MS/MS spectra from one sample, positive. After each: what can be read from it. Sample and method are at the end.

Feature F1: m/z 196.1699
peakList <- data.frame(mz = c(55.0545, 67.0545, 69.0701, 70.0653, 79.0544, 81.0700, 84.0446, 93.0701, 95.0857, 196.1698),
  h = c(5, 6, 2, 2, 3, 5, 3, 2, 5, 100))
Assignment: C12H22NO+; most likely C12H21NO as [M+H]+. No structure assigned. Estimated probability 0.74. Observed at 7.0 min. Collision energy 57.
Peaks: m/z 196.1698 precursor | m/z 95.0857 C7H11+ | m/z 93.0701 C7H9+ | m/z 84.0446 C4H6NO+ | m/z 81.0700 C6H9+ | m/z 79.0544 C6H7+ | m/z 70.0653 C4H8N+ | m/z 69.0701 C5H9+ | m/z 67.0545 C5H7+ | m/z 55.0545 C4H7+
Candidates for C12H21NO [M+H]+, with the chance of each: 5-[(E)-oct-1-enyl]pyrrolidin-2-one, CCCCCCC=CC1CCC(=O)N1 0.16 | none of these 0.84

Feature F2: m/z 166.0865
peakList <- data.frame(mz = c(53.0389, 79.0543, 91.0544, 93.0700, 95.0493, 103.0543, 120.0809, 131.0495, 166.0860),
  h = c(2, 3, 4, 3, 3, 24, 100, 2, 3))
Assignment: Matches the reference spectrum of Phenylalanine. Formula C9H11NO2, ion [M+H]+, structure NC(Cc1ccccc1)C(=O)O. (Organic acids and derivatives > Carboxylic acids and derivatives). Observed at 7.0 min. Collision energy 57.
Peaks: m/z 166.0860 precursor | m/z 131.0495 C9H7O+ | m/z 120.0809 C8H10N+ | m/z 103.0543 C8H7+ | m/z 93.0700 C7H9+ | m/z 91.0544 C7H7+ | m/z 79.0543 C6H7+

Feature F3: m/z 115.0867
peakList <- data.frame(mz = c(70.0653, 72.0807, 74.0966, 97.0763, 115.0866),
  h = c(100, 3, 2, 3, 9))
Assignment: The ion is C5H11N2O+. Class: Carboxylic acids and derivatives. Estimated probability 1.00. Observed at 7.0 min. Collision energy 57.
Peaks: m/z 115.0866 precursor | m/z 70.0653 C4H8N+
Candidates, with the chance of each: 3-aminopiperidin-2-one, NC1CCCNC1=O as [M+H]+ 0.34 | Ornithine, NCCCC(N)C(=O)O as [M+H-H2O]+ 0.28 | prolinamide, NC(=O)C1CCCN1 as [M+H]+ 0.07 | none of these 0.31

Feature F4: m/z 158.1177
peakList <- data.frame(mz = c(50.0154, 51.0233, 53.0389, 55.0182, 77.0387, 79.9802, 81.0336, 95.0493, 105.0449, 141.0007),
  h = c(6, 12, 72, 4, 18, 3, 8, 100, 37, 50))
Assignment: The ion is C8H16NO2+. Estimated probability 0.98. Observed at 7.0 min. Collision energy 57.
Peaks: m/z 95.0493 C6H7O+ | m/z 81.0336 C5H5O+ | m/z 77.0387 C6H5+ | m/z 53.0389 C4H5+ | m/z 51.0233 C4H3+

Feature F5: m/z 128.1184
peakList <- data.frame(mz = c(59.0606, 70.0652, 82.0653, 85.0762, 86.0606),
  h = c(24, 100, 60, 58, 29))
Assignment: The ion is C6H14N3+. Estimated probability 1.00. Observed at 7.1 min. Collision energy 57.
Peaks: m/z 85.0762 C4H9N2+ | m/z 82.0653 C5H8N+ | m/z 70.0652 C4H8N+ | m/z 59.0606 C2H7N2+

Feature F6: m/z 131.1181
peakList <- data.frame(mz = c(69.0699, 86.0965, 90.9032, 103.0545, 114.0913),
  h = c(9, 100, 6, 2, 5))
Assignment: C6H15N2O+; most likely C6H14N2O as [M+H]+. No structure assigned. Class: Carboxylic acids and derivatives. Estimated probability 0.98. Observed at 7.1 min. Collision energy 57.
Peaks: m/z 114.0913 C6H12NO+ | m/z 86.0965 C5H12N+ | m/z 69.0699 C5H9+
Candidates for C6H14N2O [M+H]+, with the chance of each: isoleucinamide, CCC(C)C(N)C(N)=O 0.07 | N-(5-aminopentyl)formamide, NCCCCCNC=O 0.04 | CC(C)CC(N)C(N)=O 0.04 | none of these 0.85

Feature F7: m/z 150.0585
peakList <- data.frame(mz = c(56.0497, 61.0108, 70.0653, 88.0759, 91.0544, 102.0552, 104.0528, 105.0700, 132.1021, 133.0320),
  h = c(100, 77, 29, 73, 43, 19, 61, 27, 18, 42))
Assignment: Best structure, with high confidence: Methionine, CSCCC(N)C(=O)O (C5H11NO2S, [M+H]+). Class: Carboxylic acids and derivatives. Estimated probability 0.93. Observed at 7.1 min. Collision energy 57.
Peaks: m/z 133.0320 C5H9O2S+ | m/z 104.0528 C4H10NS+ | m/z 102.0552 C4H8NO2+ | m/z 88.0759 C4H10NO+ | m/z 70.0653 C4H8N+ | m/z 61.0108 C2H5S+ | m/z 56.0497 C3H6N+
Candidates for C5H11NO2S [M+H]+, with the chance of each: Methionine, CSCCC(N)C(=O)O 0.93 | none of these 0.07

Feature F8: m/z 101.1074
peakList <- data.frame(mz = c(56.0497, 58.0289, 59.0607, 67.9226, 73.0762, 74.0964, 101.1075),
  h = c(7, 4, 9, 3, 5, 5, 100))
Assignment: C5H13N2+; most likely C5H12N2 as [M+H]+. No structure assigned. Class: Organonitrogen compounds. Estimated probability 0.87. Observed at 7.1 min. Collision energy 57.
Peaks: m/z 101.1075 precursor | m/z 74.0964 C4H12N+ | m/z 73.0762 C3H9N2+ | m/z 59.0607 C2H7N2+ | m/z 56.0497 C3H6N+

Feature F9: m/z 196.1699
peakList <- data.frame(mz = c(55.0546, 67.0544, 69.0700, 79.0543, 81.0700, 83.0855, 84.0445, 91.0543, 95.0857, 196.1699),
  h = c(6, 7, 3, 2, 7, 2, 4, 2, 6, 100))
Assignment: C12H22NO+; most likely C12H21NO as [M+H]+. No structure assigned. Estimated probability 0.73. Observed at 7.1 min. Collision energy 57.
Peaks: m/z 196.1699 precursor | m/z 95.0857 C7H11+ | m/z 91.0543 C7H7+ | m/z 84.0445 C4H6NO+ | m/z 83.0855 C6H11+ | m/z 81.0700 C6H9+ | m/z 79.0543 C6H7+ | m/z 69.0700 C5H9+ | m/z 67.0544 C5H7+ | m/z 55.0546 C4H7+
Candidates for C12H21NO [M+H]+, with the chance of each: 5-[(E)-oct-1-enyl]pyrrolidin-2-one, CCCCCCC=CC1CCC(=O)N1 0.16 | none of these 0.84

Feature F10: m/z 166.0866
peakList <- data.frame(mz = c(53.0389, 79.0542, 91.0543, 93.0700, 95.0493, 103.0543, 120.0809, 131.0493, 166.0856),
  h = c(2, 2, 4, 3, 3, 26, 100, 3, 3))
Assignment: [M+H]+, C9H11NO2, NC(Cc1ccccc1)C(=O)O, Phenylalanine [level 2]. Class: Organic acids and derivatives / Carboxylic acids and derivatives. Observed at 7.1 min. Collision energy 57.
Peaks: m/z 166.0856 precursor | m/z 131.0493 C9H7O+ | m/z 120.0809 C8H10N+ | m/z 103.0543 C8H7+ | m/z 93.0700 C7H9+ | m/z 91.0543 C7H7+ | m/z 79.0542 C6H7+

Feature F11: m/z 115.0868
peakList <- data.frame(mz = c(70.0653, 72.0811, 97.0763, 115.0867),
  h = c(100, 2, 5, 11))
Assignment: The ion is C5H11N2O+. Class: Carboxylic acids and derivatives. Estimated probability 1.00. Observed at 7.1 min. Collision energy 57.
Peaks: m/z 115.0867 precursor | m/z 97.0763 C5H9N2+ | m/z 70.0653 C4H8N+
Candidates, with the chance of each: 3-aminopiperidin-2-one, NC1CCCNC1=O as [M+H]+ 0.34 | Ornithine, NCCCC(N)C(=O)O as [M+H-H2O]+ 0.28 | prolinamide, NC(=O)C1CCCN1 as [M+H]+ 0.07 | none of these 0.31

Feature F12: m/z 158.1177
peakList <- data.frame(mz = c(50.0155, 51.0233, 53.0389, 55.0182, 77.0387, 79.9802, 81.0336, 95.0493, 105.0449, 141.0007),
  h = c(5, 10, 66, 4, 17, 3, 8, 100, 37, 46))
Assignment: The ion is C8H16NO2+. Estimated probability 0.98. Observed at 7.1 min. Collision energy 57.
Peaks: m/z 95.0493 C6H7O+ | m/z 81.0336 C5H5O+ | m/z 77.0387 C6H5+ | m/z 53.0389 C4H5+ | m/z 51.0233 C4H3+

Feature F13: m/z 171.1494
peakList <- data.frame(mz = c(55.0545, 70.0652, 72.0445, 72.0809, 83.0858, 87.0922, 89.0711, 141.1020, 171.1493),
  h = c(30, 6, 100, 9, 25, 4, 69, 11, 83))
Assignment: C9H19N2O+; most likely C9H18N2O as [M+H]+. No structure assigned. Estimated probability 0.89. Observed at 7.1 min. Collision energy 57.
Peaks: m/z 171.1493 precursor | m/z 141.1020 C7H13N2O+ | m/z 89.0711 C3H9N2O+ | m/z 87.0922 C4H11N2+ | m/z 83.0858 C6H11+ | m/z 72.0809 C4H10N+ | m/z 72.0445 C3H6NO+ | m/z 70.0652 C4H8N+ | m/z 55.0545 C4H7+
Candidates for C9H18N2O [M+H]+, with the chance of each: 3-Cyclohexyl-1,1-dimethylurea, CN(C)C(=O)NC1CCCCC1 0.28 | none of these 0.72

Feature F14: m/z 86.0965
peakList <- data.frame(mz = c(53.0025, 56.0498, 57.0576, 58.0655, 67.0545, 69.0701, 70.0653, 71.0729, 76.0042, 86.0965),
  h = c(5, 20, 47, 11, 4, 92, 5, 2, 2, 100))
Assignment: The ion is C5H12N+. Estimated probability 1.00. Observed at 7.1 min. Collision energy 57.
Peaks: m/z 86.0965 precursor | m/z 70.0653 C4H8N+ | m/z 69.0701 C5H9+ | m/z 58.0655 C3H8N+ | m/z 56.0498 C3H6N+

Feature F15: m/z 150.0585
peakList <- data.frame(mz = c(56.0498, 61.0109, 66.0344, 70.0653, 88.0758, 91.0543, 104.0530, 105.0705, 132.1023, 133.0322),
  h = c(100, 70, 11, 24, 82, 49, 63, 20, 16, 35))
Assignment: Best structure, with high confidence: Methionine, CSCCC(N)C(=O)O (C5H11NO2S, [M+H]+). Class: Carboxylic acids and derivatives. Estimated probability 0.93. Observed at 7.2 min. Collision energy 57.
Peaks: m/z 133.0322 C5H9O2S+ | m/z 104.0530 C4H10NS+ | m/z 88.0758 C4H10NO+ | m/z 70.0653 C4H8N+ | m/z 66.0344 C4H4N+ | m/z 61.0109 C2H5S+ | m/z 56.0498 C3H6N+
Candidates for C5H11NO2S [M+H]+, with the chance of each: Methionine, CSCCC(N)C(=O)O 0.93 | none of these 0.07

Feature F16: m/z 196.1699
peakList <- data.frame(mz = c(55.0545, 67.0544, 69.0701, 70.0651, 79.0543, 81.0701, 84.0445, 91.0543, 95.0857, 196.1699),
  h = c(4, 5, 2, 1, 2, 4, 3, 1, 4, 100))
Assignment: C12H22NO+; most likely C12H21NO as [M+H]+. No structure assigned. Estimated probability 0.75. Observed at 7.2 min. Collision energy 57.
Peaks: m/z 196.1699 precursor | m/z 95.0857 C7H11+ | m/z 91.0543 C7H7+ | m/z 84.0445 C4H6NO+ | m/z 81.0701 C6H9+ | m/z 79.0543 C6H7+ | m/z 70.0651 C4H8N+ | m/z 69.0701 C5H9+ | m/z 67.0544 C5H7+ | m/z 55.0545 C4H7+
Candidates for C12H21NO [M+H]+, with the chance of each: 5-[(E)-oct-1-enyl]pyrrolidin-2-one, CCCCCCC=CC1CCC(=O)N1 0.16 | none of these 0.84

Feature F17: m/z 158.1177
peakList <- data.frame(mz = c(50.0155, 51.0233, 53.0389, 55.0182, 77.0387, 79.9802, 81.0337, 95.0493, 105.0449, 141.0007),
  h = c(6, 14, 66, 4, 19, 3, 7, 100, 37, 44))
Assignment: The ion is C8H16NO2+. Estimated probability 0.98. Observed at 7.2 min. Collision energy 57.
Peaks: m/z 95.0493 C6H7O+ | m/z 81.0337 C5H5O+ | m/z 77.0387 C6H5+ | m/z 53.0389 C4H5+ | m/z 51.0233 C4H3+

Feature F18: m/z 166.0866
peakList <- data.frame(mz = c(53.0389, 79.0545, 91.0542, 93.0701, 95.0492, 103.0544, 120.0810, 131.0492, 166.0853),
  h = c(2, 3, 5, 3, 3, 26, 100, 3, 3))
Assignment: C9H11NO2, seen as [M+H]+. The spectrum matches Phenylalanine, NC(Cc1ccccc1)C(=O)O (MSI level 2). (Carboxylic acids and derivatives). Observed at 7.2 min. Collision energy 57.
Peaks: m/z 166.0853 precursor | m/z 120.0810 C8H10N+ | m/z 103.0544 C8H7+ | m/z 95.0492 C6H7O+ | m/z 93.0701 C7H9+ | m/z 91.0542 C7H7+ | m/z 79.0545 C6H7+ | m/z 53.0389 C4H5+

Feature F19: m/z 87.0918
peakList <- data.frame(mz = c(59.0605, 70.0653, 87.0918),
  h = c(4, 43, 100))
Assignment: The ion is C4H11N2+. Estimated probability 1.00. Observed at 7.2 min. Collision energy 57.
Peaks: m/z 87.0918 precursor | m/z 70.0653 C4H8N+ | m/z 59.0605 C2H7N2+

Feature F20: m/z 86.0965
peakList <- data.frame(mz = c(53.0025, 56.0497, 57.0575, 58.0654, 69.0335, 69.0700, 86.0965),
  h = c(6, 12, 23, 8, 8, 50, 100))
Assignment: The ion is C5H12N+. Estimated probability 1.00. Observed at 7.2 min. Collision energy 57.
Peaks: m/z 86.0965 precursor | m/z 69.0700 C5H9+ | m/z 58.0654 C3H8N+ | m/z 56.0497 C3H6N+

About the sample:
Organism listed for the study: Eggerthella lenta
Acquired on: Thermo Q Exactive HF hybrid Orbitrap
Run details: material: Bacterial culture supernatant; chromatography: HILIC; ACQUITY UPLC BEH Amide (150 x 2.1mm,1.7um); strain: 2243; time point: TP4; arg group: HR
Title: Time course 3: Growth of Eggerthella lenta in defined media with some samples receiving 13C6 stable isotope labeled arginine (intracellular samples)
